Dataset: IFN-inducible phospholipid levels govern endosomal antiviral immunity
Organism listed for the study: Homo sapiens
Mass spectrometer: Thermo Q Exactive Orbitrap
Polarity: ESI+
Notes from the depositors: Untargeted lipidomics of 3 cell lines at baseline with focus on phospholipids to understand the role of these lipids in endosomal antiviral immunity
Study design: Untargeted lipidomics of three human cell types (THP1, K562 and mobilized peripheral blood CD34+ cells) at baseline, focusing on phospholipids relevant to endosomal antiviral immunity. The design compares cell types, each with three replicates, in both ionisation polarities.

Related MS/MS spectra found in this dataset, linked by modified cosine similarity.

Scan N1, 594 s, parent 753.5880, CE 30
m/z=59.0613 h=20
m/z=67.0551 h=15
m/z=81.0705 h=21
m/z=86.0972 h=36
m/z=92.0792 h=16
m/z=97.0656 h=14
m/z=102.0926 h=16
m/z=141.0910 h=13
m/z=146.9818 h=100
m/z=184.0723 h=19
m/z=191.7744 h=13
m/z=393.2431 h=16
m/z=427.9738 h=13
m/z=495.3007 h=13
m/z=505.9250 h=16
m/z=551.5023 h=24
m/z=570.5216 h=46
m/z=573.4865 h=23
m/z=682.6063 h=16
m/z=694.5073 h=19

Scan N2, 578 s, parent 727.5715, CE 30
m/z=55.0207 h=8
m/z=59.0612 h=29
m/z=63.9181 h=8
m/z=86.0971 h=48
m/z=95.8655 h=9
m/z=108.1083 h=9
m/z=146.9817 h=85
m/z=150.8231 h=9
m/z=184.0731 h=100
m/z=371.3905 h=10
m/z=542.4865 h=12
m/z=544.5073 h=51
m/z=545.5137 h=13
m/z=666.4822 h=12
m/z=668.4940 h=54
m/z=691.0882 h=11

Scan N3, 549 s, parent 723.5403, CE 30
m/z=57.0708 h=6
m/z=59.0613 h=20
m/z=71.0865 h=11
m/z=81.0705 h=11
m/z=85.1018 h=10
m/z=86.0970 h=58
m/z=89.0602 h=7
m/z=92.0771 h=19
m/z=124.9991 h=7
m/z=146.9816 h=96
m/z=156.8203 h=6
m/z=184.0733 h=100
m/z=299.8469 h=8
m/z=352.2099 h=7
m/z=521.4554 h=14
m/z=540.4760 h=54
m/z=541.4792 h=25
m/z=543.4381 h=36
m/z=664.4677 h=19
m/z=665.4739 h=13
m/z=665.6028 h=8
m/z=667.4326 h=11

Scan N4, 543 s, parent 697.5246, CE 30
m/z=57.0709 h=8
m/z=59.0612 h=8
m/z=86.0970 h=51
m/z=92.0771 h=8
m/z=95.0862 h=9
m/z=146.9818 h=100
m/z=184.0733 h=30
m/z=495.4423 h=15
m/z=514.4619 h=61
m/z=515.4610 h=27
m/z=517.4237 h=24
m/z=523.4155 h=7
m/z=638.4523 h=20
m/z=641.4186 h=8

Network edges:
N4 to N3: +26.0157, +C2H2
N4 to N2: +30.0470, +C2H6
N4 to N1: +56.0634, +C4H8

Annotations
N4: Lipid SM 32:1;O2 (C37H75N2O6P, [M+Na]+); chains and positions are not fixed.
N3: Main product ions: 540.4760 C34H63NNaO2+, 86.0970 C5H12N+, 59.0613 C2H7N2+. Ion formula C39H77N2NaO6P+; adduct and structure open. Estimated probability 0.98.
N2: Ion formula C39H81N2NaO6P+; adduct and structure open. Likely class: Sphingolipids. This ion alone may not settle the call. Estimated probability 0.98.
N1: Lipid SM 36:1;O2 (C41H83N2O6P, [M+Na]+); chains and positions are not fixed.
